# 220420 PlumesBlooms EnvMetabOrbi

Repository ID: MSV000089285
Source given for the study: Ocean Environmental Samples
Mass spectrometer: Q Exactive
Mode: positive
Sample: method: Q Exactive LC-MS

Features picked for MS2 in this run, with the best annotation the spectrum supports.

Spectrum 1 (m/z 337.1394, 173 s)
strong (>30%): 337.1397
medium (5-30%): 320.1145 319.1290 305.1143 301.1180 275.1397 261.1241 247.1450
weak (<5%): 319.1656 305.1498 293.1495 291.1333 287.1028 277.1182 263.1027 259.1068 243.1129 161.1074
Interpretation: Ion formula C16H21N2O6+; adduct and structure open. Confidence 1.00.
Annotated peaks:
- m/z 161.1074 C10H13N2+ (C6H8O6 lost)
- m/z 243.1129 C14H15N2O2+ (C2H6O4 lost)
- m/z 247.1450 C14H19N2O2+ (C2H2O4 lost)
- m/z 261.1241 C14H17N2O3+ (C2H4O3 lost)
- m/z 263.1027 C13H15N2O4+ (C3H6O2 lost)
- m/z 275.1397 C15H19N2O3+ (CH2O3 lost)
- m/z 277.1182 C14H17N2O4+ (C2H4O2 lost)
- m/z 287.1028 C15H15N2O4+ (CH6O2 lost)
- m/z 291.1333 C15H19N2O4+ (CH2O2 lost)
- m/z 293.1495 C15H21N2O4+ (CO2 lost)
- m/z 301.1180 C16H17N2O4+ (2 H2O lost)
- m/z 305.1143 C15H17N2O5+ (CH4O lost)
- m/z 319.1290 C16H19N2O5+ (H2O lost)
- m/z 337.1397 C16H21N2O6+ precursor

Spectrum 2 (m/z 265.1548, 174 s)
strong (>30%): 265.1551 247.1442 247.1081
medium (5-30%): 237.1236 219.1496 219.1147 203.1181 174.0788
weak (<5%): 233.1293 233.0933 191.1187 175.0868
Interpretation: Ion formula C14H21N2O3+; adduct and structure open. Confidence 0.99.
Annotated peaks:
- m/z 174.0788 C10H10N2O+•
- m/z 175.0868 C10H11N2O+ (C4H10O2 lost)
- m/z 191.1187 C11H15N2O+ (C3H6O2 lost)
- m/z 203.1181 C12H15N2O+ (C2H6O2 lost)
- m/z 219.1496 C13H19N2O+ (CH2O2 lost)
- m/z 233.1293 C13H17N2O2+ (CH4O lost)
- m/z 237.1236 C12H17N2O3+ (C2H4 lost)
- m/z 247.1442 C14H19N2O2+ (H2O lost)
- m/z 265.1551 C14H21N2O3+ precursor

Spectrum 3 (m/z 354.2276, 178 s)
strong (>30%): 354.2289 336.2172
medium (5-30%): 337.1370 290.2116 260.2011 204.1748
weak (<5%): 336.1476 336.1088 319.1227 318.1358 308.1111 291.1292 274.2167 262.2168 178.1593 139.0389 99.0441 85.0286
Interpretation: Ion C19H32NO5+, likely [M+H]+ of C19H31NO5; structure open. Confidence 0.92.
Annotated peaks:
- m/z 85.0286 C4H5O2+
- m/z 99.0441 C5H7O2+
- m/z 139.0389 C7H7O3+
- m/z 178.1593 C12H20N+ (C7H12O5 lost)
- m/z 204.1748 C14H22N+ (C5H10O5 lost)
- m/z 260.2011 C17H26NO+ (C2H6O4 lost)
- m/z 262.2168 C17H28NO+ (C2H4O4 lost)
- m/z 274.2167 C18H28NO+ (CH4O4 lost)
- m/z 290.2116 C18H28NO2+ (CH2O2 + H2O lost)
- m/z 336.2172 C19H30NO4+ (H2O lost)
- m/z 354.2289 C19H32NO5+ precursor

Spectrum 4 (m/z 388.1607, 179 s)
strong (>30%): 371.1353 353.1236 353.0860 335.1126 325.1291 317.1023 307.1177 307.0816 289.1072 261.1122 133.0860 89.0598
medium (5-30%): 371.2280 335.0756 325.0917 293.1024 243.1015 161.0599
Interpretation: Ion C17H26NO9+, likely [M+NH4]+ of C17H22O9; structure open. Confidence 0.97.
Annotated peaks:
- m/z 89.0598 C4H9O2+
- m/z 133.0860 C6H13O3+
- m/z 161.0599 C10H9O2+
- m/z 243.1015 C15H15O3+ (C2H11NO6 lost)
- m/z 261.1122 C15H17O4+ (C2H9NO5 lost)
- m/z 289.1072 C16H17O5+ (CH9NO4 lost)
- m/z 293.1024 C15H17O6+ (C2H9NO3 lost)
- m/z 307.0816 C15H15O7+ (C2H11NO2 lost)
- m/z 307.1177 C16H19O6+ (CH7NO3 lost)
- m/z 317.1023 C17H17O6+ (H9NO3 lost)
- m/z 325.0917 C15H17O8+ (C2H9NO lost)
- m/z 325.1291 C16H21O7+ (CH5NO2 lost)
- m/z 335.1126 C17H19O7+ (2 H2O + NH3 lost)
- m/z 353.1236 C17H21O8+ (H2O + NH3 lost)

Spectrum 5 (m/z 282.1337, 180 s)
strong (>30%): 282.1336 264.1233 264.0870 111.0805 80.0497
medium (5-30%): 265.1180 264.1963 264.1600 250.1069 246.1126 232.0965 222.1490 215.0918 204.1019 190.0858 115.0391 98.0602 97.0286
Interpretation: Ion formula C14H20NO5+; adduct and structure open. Confidence 1.00.
Annotated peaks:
- m/z 80.0497 C5H6N+
- m/z 97.0286 C5H5O2+ (C9H15NO3 lost)
- m/z 98.0602 C5H8NO+ (C9H12O4 lost)
- m/z 111.0805 C7H11O+ (C7H9NO4 lost)
- m/z 115.0391 C5H7O3+ (C9H13NO2 lost)
- m/z 190.0858 C11H12NO2+ (C3H8O3 lost)
- m/z 204.1019 C12H14NO2+ (C2H6O3 lost)
- m/z 215.0918 C10H15O5+ (C4H5N lost)
- m/z 232.0965 C13H14NO3+ (CH6O2 lost)
- m/z 246.1126 C14H16NO3+ (2 H2O lost)
- m/z 250.1069 C13H16NO4+ (CH4O lost)
- m/z 264.1233 C14H18NO4+ (H2O lost)
- m/z 282.1336 C14H20NO5+ precursor

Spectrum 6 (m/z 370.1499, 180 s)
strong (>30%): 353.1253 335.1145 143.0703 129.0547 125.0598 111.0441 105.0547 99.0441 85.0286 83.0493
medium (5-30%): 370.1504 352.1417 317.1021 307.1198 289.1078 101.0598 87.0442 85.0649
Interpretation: Ion formula C17H24NO8+; adduct and structure open. Confidence 0.94.
Annotated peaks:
- m/z 83.0493 C5H7O+
- m/z 85.0286 C4H5O2+
- m/z 85.0649 C5H9O+
- m/z 87.0442 C4H7O2+
- m/z 99.0441 C5H7O2+
- m/z 101.0598 C5H9O2+
- m/z 105.0547 C4H9O3+
- m/z 111.0441 C6H7O2+
- m/z 125.0598 C7H9O2+
- m/z 129.0547 C6H9O3+
- m/z 143.0703 C7H11O3+
- m/z 289.1078 C16H17O5+ (CH7NO3 lost)
- m/z 317.1021 C17H17O6+ (2 H2O + NH3 lost)
- m/z 370.1504 C17H24NO8+ precursor

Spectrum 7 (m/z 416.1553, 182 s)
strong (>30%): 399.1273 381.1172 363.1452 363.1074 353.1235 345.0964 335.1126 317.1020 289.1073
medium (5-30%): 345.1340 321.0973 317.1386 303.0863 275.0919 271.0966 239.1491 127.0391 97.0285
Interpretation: Ion C18H26NO10+, likely [M+NH4]+ of C18H22O10; structure open. Confidence 0.96.
Annotated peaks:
- m/z 97.0285 C5H5O2+
- m/z 127.0391 C6H7O3+
- m/z 271.0966 C16H15O4+ (C2H11NO6 lost)
- m/z 275.0919 C15H15O5+ (C3H11NO5 lost)
- m/z 289.1073 C16H17O5+ (C2H9NO5 lost)
- m/z 303.0863 C16H15O6+ (C2H11NO4 lost)
- m/z 317.1020 C17H17O6+ (CH9NO4 lost)
- m/z 321.0973 C16H17O7+ (C2H9NO3 lost)
- m/z 335.1126 C17H19O7+ (CH7NO3 lost)
- m/z 345.0964 C18H17O7+ (H9NO3 lost)
- m/z 353.1235 C17H21O8+ (CH5NO2 lost)
- m/z 363.1074 C18H19O8+ (2 H2O + NH3 lost)
- m/z 381.1172 C18H21O9+ (H2O + NH3 lost)

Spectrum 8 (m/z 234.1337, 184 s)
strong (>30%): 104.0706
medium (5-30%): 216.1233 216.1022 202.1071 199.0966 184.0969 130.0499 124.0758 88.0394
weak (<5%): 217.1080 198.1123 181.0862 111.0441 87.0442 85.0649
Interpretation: Ion C10H20NO5+, likely [M+H]+ of C10H19NO5; structure open. Likely class: Carboxylic acids and derivatives. Confidence 0.98.
Structure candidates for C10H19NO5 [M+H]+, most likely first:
- Methyl pantothenate, COC(=O)CCNC(=O)C(O)C(C)(C)CO 0.43
- something else 0.57
Annotated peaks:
- m/z 85.0649 C5H9O+ (C5H11NO4 lost)
- m/z 87.0442 C4H7O2+ (C6H13NO3 lost)
- m/z 88.0394 C3H6NO2+ (C7H14O3 lost)
- m/z 104.0706 C4H10NO2+ (C6H10O3 lost)
- m/z 111.0441 C6H7O2+ (C4H13NO3 lost)
- m/z 124.0758 C7H10NO+ (C3H10O4 lost)
- m/z 130.0499 C5H8NO3+ (C5H12O2 lost)
- m/z 181.0862 C10H13O3+ (2 H2O + NH3 lost)
- m/z 184.0969 C9H14NO3+ (CH6O2 lost)
- m/z 198.1123 C10H16NO3+ (2 H2O lost)
- m/z 199.0966 C10H15O4+ (H2O + NH3 lost)
- m/z 202.1071 C9H16NO4+ (CH4O lost)
- m/z 216.1233 C10H18NO4+ (H2O lost)

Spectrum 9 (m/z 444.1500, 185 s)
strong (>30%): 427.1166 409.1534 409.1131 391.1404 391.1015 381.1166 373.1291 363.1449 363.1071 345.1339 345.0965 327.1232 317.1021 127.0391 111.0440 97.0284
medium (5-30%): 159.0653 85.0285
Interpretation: Ion formula C19H26NO11+; adduct and structure open. Confidence 1.00.
Annotated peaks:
- m/z 85.0285 C4H5O2+
- m/z 97.0284 C5H5O2+
- m/z 111.0440 C6H7O2+
- m/z 127.0391 C6H7O3+
- m/z 159.0653 C7H11O4+
- m/z 317.1021 C17H17O6+ (C2H9NO5 lost)
- m/z 345.0965 C18H17O7+ (CH9NO4 lost)
- m/z 363.1071 C18H19O8+ (CH7NO3 lost)
- m/z 391.1015 C19H19O9+ (2 H2O + NH3 lost)
- m/z 409.1131 C19H21O10+ (H2O + NH3 lost)

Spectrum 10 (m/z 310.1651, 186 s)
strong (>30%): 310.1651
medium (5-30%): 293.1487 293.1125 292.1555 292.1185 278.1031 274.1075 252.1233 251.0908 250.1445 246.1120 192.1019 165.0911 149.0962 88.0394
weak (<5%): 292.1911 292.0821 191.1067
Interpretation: Ion formula C16H24NO5+; adduct and structure open. Confidence 1.00.
Annotated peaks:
- m/z 88.0394 C3H6NO2+
- m/z 149.0962 C10H13O+ (C6H11NO4 lost)
- m/z 165.0911 C10H13O2+ (C6H11NO3 lost)
- m/z 191.1067 C12H15O2+ (C4H9NO3 lost)
- m/z 192.1019 C11H14NO2+ (C5H10O3 lost)
- m/z 246.1120 C14H16NO3+ (C2H8O2 lost)
- m/z 250.1445 C14H20NO3+ (C2H4O2 lost)
- m/z 251.0908 C13H15O5+ (C3H9N lost)
- m/z 252.1233 C13H18NO4+ (C3H6O lost)
- m/z 292.1555 C16H22NO4+ (H2O lost)
- m/z 310.1651 C16H24NO5+ precursor

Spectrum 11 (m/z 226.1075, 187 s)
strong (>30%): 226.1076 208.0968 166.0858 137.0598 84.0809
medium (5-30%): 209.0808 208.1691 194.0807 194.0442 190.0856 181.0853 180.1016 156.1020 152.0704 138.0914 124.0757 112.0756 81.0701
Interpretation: Ion C11H16NO4+, likely [M+H]+ of C11H15NO4; structure open. Confidence 0.88.
Annotated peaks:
- m/z 81.0701 C6H9+ (C5H7NO4 lost)
- m/z 84.0809 C5H10N+ (C6H6O4 lost)
- m/z 112.0756 C6H10NO+ (C5H6O3 lost)
- m/z 124.0757 C7H10NO+ (C4H6O3 lost)
- m/z 137.0598 C8H9O2+ (C3H7NO2 lost)
- m/z 138.0914 C8H12NO+ (C3H4O3 lost)
- m/z 152.0704 C8H10NO2+ (C3H6O2 lost)
- m/z 156.1020 C8H14NO2+ (C3H2O2 lost)
- m/z 166.0858 C9H12NO2+ (C2H4O2 lost)
- m/z 180.1016 C10H14NO2+ (CH2O2 lost)
- m/z 181.0853 C10H13O3+ (CH3NO lost)
- m/z 190.0856 C11H12NO2+ (2 H2O lost)
- m/z 194.0807 C10H12NO3+ (CH4O lost)
- m/z 208.0968 C11H14NO3+ (H2O lost)
- m/z 209.0808 C11H13O4+ (NH3 lost)
- m/z 226.1076 C11H16NO4+ precursor

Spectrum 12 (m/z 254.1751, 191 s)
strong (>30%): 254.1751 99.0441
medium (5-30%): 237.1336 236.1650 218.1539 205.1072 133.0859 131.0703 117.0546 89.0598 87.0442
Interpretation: Ion formula C14H24NO3+; adduct and structure open. Confidence 0.98.
Annotated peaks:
- m/z 87.0442 C4H7O2+ (C10H17NO lost)
- m/z 99.0441 C5H7O2+ (C9H17NO lost)
- m/z 117.0546 C5H9O3+ (C9H15N lost)
- m/z 131.0703 C6H11O3+ (C8H13N lost)
- m/z 218.1539 C14H20NO+ (2 H2O lost)
- m/z 236.1650 C14H22NO2+ (H2O lost)
- m/z 254.1751 C14H24NO3+ precursor
